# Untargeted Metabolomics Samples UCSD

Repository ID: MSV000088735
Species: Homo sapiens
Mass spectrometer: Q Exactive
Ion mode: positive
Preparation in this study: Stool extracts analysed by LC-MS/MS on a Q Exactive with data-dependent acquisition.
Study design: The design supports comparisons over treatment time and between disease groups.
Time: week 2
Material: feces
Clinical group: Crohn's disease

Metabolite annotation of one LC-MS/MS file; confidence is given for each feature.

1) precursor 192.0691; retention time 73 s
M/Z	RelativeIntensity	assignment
52.9622	48
56.0499	366	C3H6N+
57.9931	48
59.0495	197
61.0111	224	C2H5S+
61.9783	66
75.1070	51
87.0441	137
98.0601	711	C5H8NO+ loss of C2H6O2S
104.0529	972	C4H10NS+ loss of C3H4O3
105.9631	95
107.9600	404
110.0089	93
128.0196	489
131.0860	79
133.0321	387	C5H9O2S+ loss of C2H5NO
133.0646	66
141.9707	64
144.0657	999	C6H10NO3+ loss of CH4S
146.0641	147	C6H12NOS+ loss of CH2O2
147.0502	128
150.0585	580	C5H12NO2S+ loss of C2H2O
151.0352	143
151.9497	170
160.0759	69
169.9603	75
170.0664	497
170.9732	115
174.0506	194
188.0767	99
-> Level 3: C7H13NO3S | [M+H]+ | N-acetyl-dl-methionine or isomer | CSCCC(N=C(C)O)C(=O)O Could also be CCCC(=O)NC(CS)C(=O)O. Belongs to Carboxylic acids and derivatives.

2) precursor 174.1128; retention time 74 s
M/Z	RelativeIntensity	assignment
69.0702	65	C5H9+
70.0655	53	C4H8N+
86.0966	63	C5H12N+ loss of C3H4O3
87.0441	90	C4H7O2+ loss of C4H9NO
95.0857	79	C7H11+ loss of CH5NO3
97.0078	54
97.0650	73	C6H9O+ loss of C2H7NO2
106.9921	114
114.0915	173	C6H12NO+ loss of C2H4O2
125.0026	144
126.0916	42	C7H12NO+ loss of CH4O2
128.0712	42	C6H10NO2+ loss of C2H6O
138.0919	71	C8H12NO+ loss of 2 H2O
139.0758	65	C8H11O2+ loss of H2O + NH3
144.0811	45
156.1019	999	C8H14NO2+ loss of H2O
157.1053	99
158.0029	91
174.1126	85	C8H16NO3+ (precursor)
-> Ion C8H16NO3+, likely [M+H]+ of C8H15NO3; structure open.

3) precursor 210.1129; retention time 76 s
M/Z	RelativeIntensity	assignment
62.0604	76	C2H8NO+
70.0654	62	C4H8N+
71.0858	81	C5H11+
87.0441	181	C4H7O2+
89.0597	68
91.0540	42	C7H7+
91.8905	51
107.0492	63	C7H7O+
109.0652	49	C7H9O+
120.0808	53	C8H10N+ loss of C3H6O3
139.0393	62	C7H7O3+ loss of C4H9N
140.0345	999	C6H6NO3+ loss of C5H10
141.0378	65
141.1024	52
149.0601	63	C9H9O2+ loss of C2H7NO
150.0904	46
151.0391	89	C8H7O3+ loss of C3H9N
152.0705	56	C8H10NO2+ loss of C3H6O
154.0610	48
164.0705	58	C9H10NO2+ loss of C2H6O
168.0771	56
175.0757	89	C11H11O2+ loss of H2O + NH3
175.0969	44
181.1157	43
192.1022	146	C11H14NO2+ loss of H2O
193.0860	104	C11H13O3+ loss of NH3
210.1128	784	C11H16NO3+ (precursor)
-> Ion C11H16NO3+, likely [M+H]+ of C11H15NO3; structure open.
Chance of each structure for C11H15NO3 [M+H]+: CC(C)CCOC(=O)c1cccnc1O (in silico) 0.15; CCC(C)COC(=O)c1cccnc1O (in silico) 0.03; not listed 0.82

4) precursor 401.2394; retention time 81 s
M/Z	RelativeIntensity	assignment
70.0654	515	C4H8N+
86.0965	53	C5H12N+
101.0710	50	C4H9N2O+
187.1080	999	C8H15N2O3+
187.1444	218	C9H19N2O2+
188.1114	89
-> Ion C18H33N4O6+, likely [M+H]+ of C18H32N4O6; structure open. Likely class: Polypeptides.
Chance of each structure for C18H32N4O6 [M+H]+: CCC(C)C(NC(=O)C(N)C(C)O)C(=O)N1CCCC1C(=O)NC(C)C(=O)O (in silico) 0.08; CC(C)CC(NC(=O)C(N)C(C)O)C(=O)N1CCCC1C(=O)NC(C)C(=O)O (in silico) 0.06; not listed 0.86

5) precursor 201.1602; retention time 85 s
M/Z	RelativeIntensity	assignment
72.0446	55	C3H6NO+
86.0601	45	C4H8NO+
86.0965	661	C5H12N+
115.9795	92
124.0758	115	C7H10NO+ loss of C3H11NO
125.0711	47
128.1072	564	C7H14NO+ loss of C3H7NO
128.9508	43
129.1105	61
131.9745	200
142.1229	271	C8H16NO+ loss of C2H5NO
145.1337	999	C7H17N2O+ loss of C3H4O
146.1370	55
155.9748	59
159.1492	297	C8H19N2O+ loss of C2H2O
159.9692	103
177.9568	46
183.1494	41	C10H19N2O+ loss of H2O
201.1602	291	C10H21N2O2+ (precursor)
-> C10H20N2O2, [M+H]+: CCC(=O)NCCCCCNC(C)=O or an isomer (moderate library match).

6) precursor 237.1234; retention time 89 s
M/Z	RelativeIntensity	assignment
90.9766	43
120.0809	999	C8H10N+
121.0842	94
151.1231	50	C9H15N2+ loss of C3H2O3
220.0579	100
-> Ion C12H17N2O3+, likely [M+H]+ of C12H16N2O3; structure open. Likely class: Carboxylic acids and derivatives.

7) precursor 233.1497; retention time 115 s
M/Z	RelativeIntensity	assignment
60.0448	346	C2H6NO+
70.0290	48
86.0965	624	C5H12N+
104.0706	65
146.1177	999	C7H16NO2+ loss of C3H5NO2
147.1210	84
173.1286	430	C8H17N2O2+ loss of C2H4O2
201.1236	45	C9H17N2O3+ loss of CH4O
233.1494	137	C10H21N2O4+ (precursor)
-> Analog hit: Ser-Ile | CCC(C)C(NC(=O)C(N)CO)C(=O)O | [M+H]+ | delta +14.0157 | +CH2. 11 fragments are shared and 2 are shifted. Formula C10H20N2O4, [M+H]+. Probably one more CH2 (methylated form or homolog); the site is not known. The scaffold is a hypothesis.

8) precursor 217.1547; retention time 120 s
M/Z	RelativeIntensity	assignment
62.0604	77	C2H8NO+
72.0810	72	C4H10N+
84.0809	282	C5H10N+
86.0965	881	C5H12N+
87.0998	51
144.0810	466
145.0842	48
146.1177	999	C7H16NO2+ loss of C3H5NO
147.1210	79
157.1336	288	C8H17N2O+ loss of C2H4O2
182.1178	341	C10H16NO2+ loss of H2O + NH3
200.1285	440	C10H18NO3+ loss of NH3
217.1547	56	C10H21N2O3+ (precursor)
-> Ion C10H21N2O3+, likely [M+H]+ of C10H20N2O3; structure open. Likely class: Carboxylic acids and derivatives.
Chance of each structure for C10H20N2O3 [M+H]+: COC(=O)C(CC(C)C)NC(=O)C(C)N (in silico) 0.07; CCC(C)C(NC(=O)C(C)N)C(=O)OC (in silico) 0.03; not listed 0.90

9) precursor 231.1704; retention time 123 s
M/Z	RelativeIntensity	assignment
72.0810	999	C4H10N+
86.0965	43	C5H12N+
100.0757	48	C5H10NO+
130.0502	101	C5H8NO3+
132.1022	517	C6H14NO2+ loss of C5H9NO
148.0606	73
231.1704	55	C11H23N2O3+ (precursor)
-> Ion C11H23N2O3+, likely [M+H]+ of C11H22N2O3; structure open. Likely class: Carboxylic acids and derivatives.

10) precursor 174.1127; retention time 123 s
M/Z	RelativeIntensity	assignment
57.0340	100	C3H5O+
72.0810	999	C4H10N+
118.0864	330	C5H12NO2+ loss of C3H4O
128.1072	170	C7H14NO+ loss of CH2O2
156.1020	67	C8H14NO2+ loss of H2O
156.1383	73
-> Ion C8H16NO3+, likely [M+H]+ of C8H15NO3; structure open. Likely class: Carboxylic acids and derivatives.

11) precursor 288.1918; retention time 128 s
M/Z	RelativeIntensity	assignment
72.0810	296	C4H10N+
86.0965	222	C5H12N+
129.1024	999	C6H13N2O+
130.1057	64
132.1021	131	C6H14NO2+
143.1181	152	C7H15N2O+
157.0972	201	C7H13N2O2+
-> Ion C13H26N3O4+, likely [M+H]+ of C13H25N3O4; structure open. Likely class: Carboxylic acids and derivatives.
Chance of each structure for C13H25N3O4 [M+H]+: Gly-Val-Leu, CC(C)CC(NC(=O)C(NC(=O)CN)C(C)C)C(=O)O 0.32; Gly-Val-Ile, CCC(C)C(NC(=O)C(NC(=O)CN)C(C)C)C(=O)O 0.07; not listed 0.61

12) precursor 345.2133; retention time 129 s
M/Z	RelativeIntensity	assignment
70.0654	170	C4H8N+
72.0810	509	C4H10N+
74.0604	53	C3H8NO+
84.0809	146	C5H10N+
86.0965	999	C5H12N+
89.0597	112	C4H9O2+
110.0715	52	C5H8N3+
116.0707	250	C5H10NO2+
127.0868	111	C6H11N2O+
129.1026	58	C6H13N2O+
132.1021	91	C6H14NO2+
133.0862	89	C6H13O3+
134.0813	156	C5H12NO3+
141.1025	104	C7H13N2O+
143.1180	164	C7H15N2O+
155.1180	80	C8H15N2O+
169.0972	122	C8H13N2O2+
171.1130	103	C8H15N2O2+
180.0881	223
183.1132	124	C9H15N2O2+
185.1651	298	C10H21N2O+
186.1240	553	C8H16N3O2+
187.1079	336	C8H15N2O3+
187.1447	52	C9H19N2O2+
200.1396	443	C9H18N3O2+
201.1237	208	C9H17N2O3+
203.0820	75
213.1598	107	C11H21N2O2+
214.1187	91	C9H16N3O3+
215.1030	70	C9H15N2O4+
215.1396	49	C10H19N2O3+
228.1338	103	C10H18N3O3+
273.1454	94	C12H21N2O5+ loss of C3H8N2
299.1252	101
317.1361	71
327.1193	268
-> Ion C15H29N4O5+, likely [M+H]+ of C15H28N4O5; structure open.

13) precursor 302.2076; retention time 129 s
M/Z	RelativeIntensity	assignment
70.0654	93	C4H8N+
72.0810	532	C4H10N+
86.0965	340	C5H12N+
132.1021	68	C6H14NO2+
143.1181	999	C7H15N2O+
144.1021	115	C7H14NO2+
144.1213	89
157.1336	144	C8H17N2O+
171.1129	367	C8H15N2O2+
185.1287	49	C9H17N2O2+
195.0920	301
285.1233	583
286.1267	54
-> Ion C14H28N3O4+, likely [M+H]+ of C14H27N3O4; structure open.
Chance of each structure for C14H27N3O4 [M+H]+: Ala-Val-Ile, CCC(C)C(NC(=O)C(NC(=O)C(C)N)C(C)C)C(=O)O 0.17; Ala-Val-Leu, CC(C)CC(NC(=O)C(NC(=O)C(C)N)C(C)C)C(=O)O 0.12; not listed 0.71

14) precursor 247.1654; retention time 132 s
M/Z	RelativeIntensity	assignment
56.0499	50	C3H6N+
58.0656	41	C3H8N+
74.0603	499	C3H8NO+
84.0445	64	C4H6NO+
86.0965	467	C5H12N+
87.0998	55
146.1178	999	C7H16NO2+
147.1211	74
187.1444	253	C9H19N2O2+ loss of C2H4O2
229.1543	49	C11H21N2O3+ loss of H2O
247.1652	156	C11H23N2O4+ (precursor)
-> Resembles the [M+H]+ spectrum of Thr-Ile (CCC(C)C(NC(=O)C(N)C(C)O)C(=O)O, m/z 233.1496); the precursor differs by +CH2. (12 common, 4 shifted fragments) Ion C11H23N2O4+, neutral C11H22N2O4. Suggests one more CH2 (methylated form or homolog). Treat the relationship as a lead only.

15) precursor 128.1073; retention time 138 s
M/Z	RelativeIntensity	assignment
69.0702	171	C5H9+ loss of C2H5NO
82.0653	62	C5H8N+ loss of C2H6O
86.0965	999	C5H12N+ loss of C2H2O
86.9927	40
87.0998	55
100.0243	71
105.0033	51
128.1071	117	C7H14NO+ (precursor)
-> Ion formula C7H14NO+; adduct and structure open.
Chance of each structure for C7H13NO [M+H]+: N-pent-4-enylacetamide, C=CCCCNC(C)=O 0.15; N-[(E)-pent-2-en-2-yl]acetamide, CCC=C(C)NC(C)=O 0.03; not listed 0.82

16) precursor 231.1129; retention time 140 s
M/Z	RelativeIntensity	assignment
74.0239	60	C2H4NO2+
130.0653	165	C9H8N+ indolylmethyl (quinolinium)
144.0809	67	C10H10N+ loss of C3H5NO2
146.0602	110	C9H8NO+ loss of C4H7NO
154.0652	64	C11H8N+ loss of C2H7NO2
158.0964	999	C11H12N+ loss of C2H3NO2
159.0996	118
168.0808	175	C12H10N+ loss of CH5NO2
168.1383	78
186.1490	72
188.0708	295	C11H10NO2+ loss of C2H5N
214.0863	289	C13H12NO2+ loss of NH3
215.0896	43
231.1127	177	C13H15N2O2+ (precursor)
-> Neutral formula C13H14N2O2 ([M+H]+); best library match Tetrahydroharman-3-carboxylic acid, SMILES CC1NC(C(=O)O)Cc2c1[nH]c1ccccc21. Compound class: Harmala alkaloids.

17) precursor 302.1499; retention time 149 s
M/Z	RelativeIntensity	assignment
70.0654	281
86.0965	68
114.0551	212
116.0707	249
130.0653	118
132.0810	217	C9H10N+
143.1181	71
144.0809	146	C10H10N+
159.0917	999	C10H11N2+
160.0950	92
170.0601	265	C11H8NO+
171.0764	62
172.0756	61
188.0687	61
239.0000	48
257.1282	59	C15H17N2O2+ loss of CH3NO
285.1232	539	C16H17N2O3+ loss of NH3
286.1266	102
302.1494	77	C16H20N3O3+ (precursor)
-> Level 3: C16H19N3O3 | [M+H]+ | trp-pro or isomer | NC(Cc1c[nH]c2ccccc12)C(=O)N1CCCC1C(=O)O. Class: Carboxylic acids and derivatives.

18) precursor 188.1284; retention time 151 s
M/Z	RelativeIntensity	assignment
95.0855	60	C7H11+ loss of C2H7NO3
96.0443	47	C5H6NO+ loss of C4H12O2
96.0807	48	C6H10N+ loss of C3H8O3
110.0601	74	C6H8NO+ loss of C3H10O2
110.0965	414	C7H12N+ loss of C2H6O3
138.0916	999	C8H12NO+ loss of CH6O2
139.0949	85
140.1072	133	C8H14NO+ loss of CH4O2
156.1019	365	C8H14NO2+ loss of CH4O
170.1176	535	C9H16NO2+ loss of H2O
171.1210	51
-> Ion C9H18NO3+, likely [M+H]+ of C9H17NO3; structure open.
